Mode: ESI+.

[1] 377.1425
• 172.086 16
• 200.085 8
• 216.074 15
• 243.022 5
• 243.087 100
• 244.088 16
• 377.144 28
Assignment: C17H20N4O6, seen as [M+H]+; assigned to Riboflavin, Cc1cc2nc3c(=O)[nH]c(=O)nc-3n(CC(O)C(O)C(O)CO)c2cc1C. Class: Pteridines and derivatives. It comes off at 2.7 min.
Fragment ions: 172.086 = C10H10N3+; 216.074 = C11H10N3O2+; 377.144 = C17H21N4O6+ (precursor)
Ranked candidates for C17H20N4O6 [M+H]+: Riboflavin, Cc1cc2nc3c(=O)[nH]c(=O)nc-3n(CC(O)C(O)C(O)CO)c2cc1C 0.93; something else 0.07

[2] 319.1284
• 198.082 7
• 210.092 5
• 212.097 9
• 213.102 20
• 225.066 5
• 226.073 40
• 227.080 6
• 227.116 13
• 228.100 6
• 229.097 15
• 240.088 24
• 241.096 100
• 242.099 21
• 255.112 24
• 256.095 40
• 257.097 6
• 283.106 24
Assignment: Ion C16H19N2O5+, likely [M+H]+ of C16H18N2O5; structure open. It comes off at 3.3 min.
Fragment ions: 210.092 = C14H12NO+; 213.102 = C13H13N2O+; 225.066 = C13H9N2O2+; 226.073 = C13H10N2O2+•; 227.080 = C13H11N2O2+; 227.116 = C14H15N2O+; 228.100 = C14H14NO2+; 229.097 = C13H13N2O2+; 240.088 = C14H12N2O2+•; 241.096 = C14H13N2O2+; 255.112 = C15H15N2O2+; 256.095 = C15H14NO3+; 283.106 = C16H15N2O3+
Ranked candidates for C16H18N2O5 [M+H]+: C=CC1=C(C)C(O)(C=C2NC(=O)C(CCC(=O)O)=C2C)NC1=O 0.10; C=CC1=C(C)C(=O)NC1(O)C=C1NC(=O)C(CCC(=O)O)=C1C 0.08; C=CC1=C(C)C(=O)NC1=CC1(O)NC(=O)C(CCC(=O)O)=C1C 0.05; something else 0.77

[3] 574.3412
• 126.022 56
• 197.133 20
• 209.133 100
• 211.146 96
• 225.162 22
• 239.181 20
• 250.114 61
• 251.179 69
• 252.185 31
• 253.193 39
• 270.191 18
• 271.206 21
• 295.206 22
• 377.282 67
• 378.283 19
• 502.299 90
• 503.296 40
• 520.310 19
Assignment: Ion C29H52NO8S+, likely [M+H]+ of C29H51NO8S; structure open. Class: Steroids and steroid derivatives. It comes off at 3.9 min.
Fragment ions: 126.022 = C2H8NO3S+; 197.133 = C15H17+; 209.133 = C16H17+; 211.146 = C16H19+; 225.162 = C17H21+; 239.181 = C15H27S+; 251.179 = C19H23+; 253.193 = C19H25+; 377.282 = C27H37O+; 502.299 = C29H44NO4S+; 520.310 = C29H46NO5S+

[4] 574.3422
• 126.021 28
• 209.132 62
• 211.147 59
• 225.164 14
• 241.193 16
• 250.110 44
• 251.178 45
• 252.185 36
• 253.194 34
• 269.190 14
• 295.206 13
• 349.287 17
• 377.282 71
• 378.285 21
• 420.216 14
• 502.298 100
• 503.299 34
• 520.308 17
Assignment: Ion C29H52NO8S+, likely [M+H]+ of C29H51NO8S; structure open. Class: Steroids and steroid derivatives. It comes off at 4.1 min.
Fragment ions: 126.021 = C2H8NO3S+; 209.132 = C16H17+; 211.147 = C16H19+; 225.164 = C17H21+; 241.193 = C18H25+; 250.110 = C10H20NO4S+; 251.178 = C19H23+; 252.185 = C19H24+•; 253.194 = C19H25+; 349.287 = C26H37+; 377.282 = C27H37O+; 502.298 = C29H44NO4S+; 520.308 = C29H46NO5S+

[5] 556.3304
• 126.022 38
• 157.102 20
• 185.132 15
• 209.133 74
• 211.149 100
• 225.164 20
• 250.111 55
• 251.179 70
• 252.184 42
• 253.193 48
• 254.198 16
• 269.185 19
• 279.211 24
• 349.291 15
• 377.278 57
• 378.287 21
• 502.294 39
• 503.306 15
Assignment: Ion formula C29H50NO7S+; adduct and structure open. Class: Steroids and steroid derivatives. It comes off at 4.1 min.
Fragment ions: 126.022 = C2H8NO3S+; 157.102 = C12H13+; 185.132 = C14H17+; 209.133 = C16H17+; 211.149 = C16H19+; 225.164 = C17H21+; 250.111 = C10H20NO4S+; 251.179 = C19H23+; 252.184 = C19H24+•; 253.193 = C19H25+; 378.287 = C27H38O+•; 502.294 = C29H44NO4S+; 503.306 = C29H45NO4S+•
Ranked candidates for C29H49NO7S [M+H]+: CC(CCCC(C)C1CCC2C3C(O)CC4CC(=O)CCC4(C)C3CC(O)C12C)C(=O)NCCS(=O)(=O)O (in silico) 0.10; something else 0.90

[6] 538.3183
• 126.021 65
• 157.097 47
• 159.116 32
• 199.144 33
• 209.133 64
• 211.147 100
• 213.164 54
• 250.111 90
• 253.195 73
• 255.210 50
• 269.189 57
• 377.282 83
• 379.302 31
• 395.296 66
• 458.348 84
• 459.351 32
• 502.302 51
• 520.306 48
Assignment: Ion formula C29H48NO6S+; adduct and structure open. Class: Steroids and steroid derivatives. It comes off at 4.5 min.
Fragment ions: 126.021 = C2H8NO3S+; 159.116 = C12H15+; 209.133 = C16H17+; 211.147 = C16H19+; 213.164 = C16H21+; 250.111 = C10H20NO4S+; 255.210 = C19H27+; 269.189 = C19H25O+; 377.282 = C27H37O+; 520.306 = C29H46NO5S+

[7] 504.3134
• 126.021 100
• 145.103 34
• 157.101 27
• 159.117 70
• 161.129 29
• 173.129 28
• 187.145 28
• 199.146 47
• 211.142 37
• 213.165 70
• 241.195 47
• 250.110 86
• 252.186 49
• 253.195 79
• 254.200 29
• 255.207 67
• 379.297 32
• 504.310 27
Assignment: Best ion formula, uncertain: C29H46NO4S+. Possibly formed in the source. It comes off at 4.6 min.
Fragment ions: 126.021 = C2H8NO3S+; 157.101 = C12H13+; 159.117 = C12H15+; 199.146 = C15H19+; 213.165 = C13H25S+; 241.195 = C18H25+; 250.110 = C10H20NO4S+; 252.186 = C19H24+•; 253.195 = C19H25+; 379.297 = C27H39O+; 504.310 = C29H46NO4S+ (precursor)

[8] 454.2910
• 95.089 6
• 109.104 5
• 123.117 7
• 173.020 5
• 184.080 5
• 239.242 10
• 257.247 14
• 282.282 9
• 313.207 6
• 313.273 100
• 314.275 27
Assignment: Level 3: LPE 16:0 | C21H44NO7P | [M+H]+. It comes off at 5.8 min.
Fragment ions: 123.117 = C9H15+; 173.020 = C3H10O6P+; 257.247 = C16H33O2+; 313.273 = C19H37O3+

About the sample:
Source given for the study: animalia
Mass spectrometer: maXis
Preparation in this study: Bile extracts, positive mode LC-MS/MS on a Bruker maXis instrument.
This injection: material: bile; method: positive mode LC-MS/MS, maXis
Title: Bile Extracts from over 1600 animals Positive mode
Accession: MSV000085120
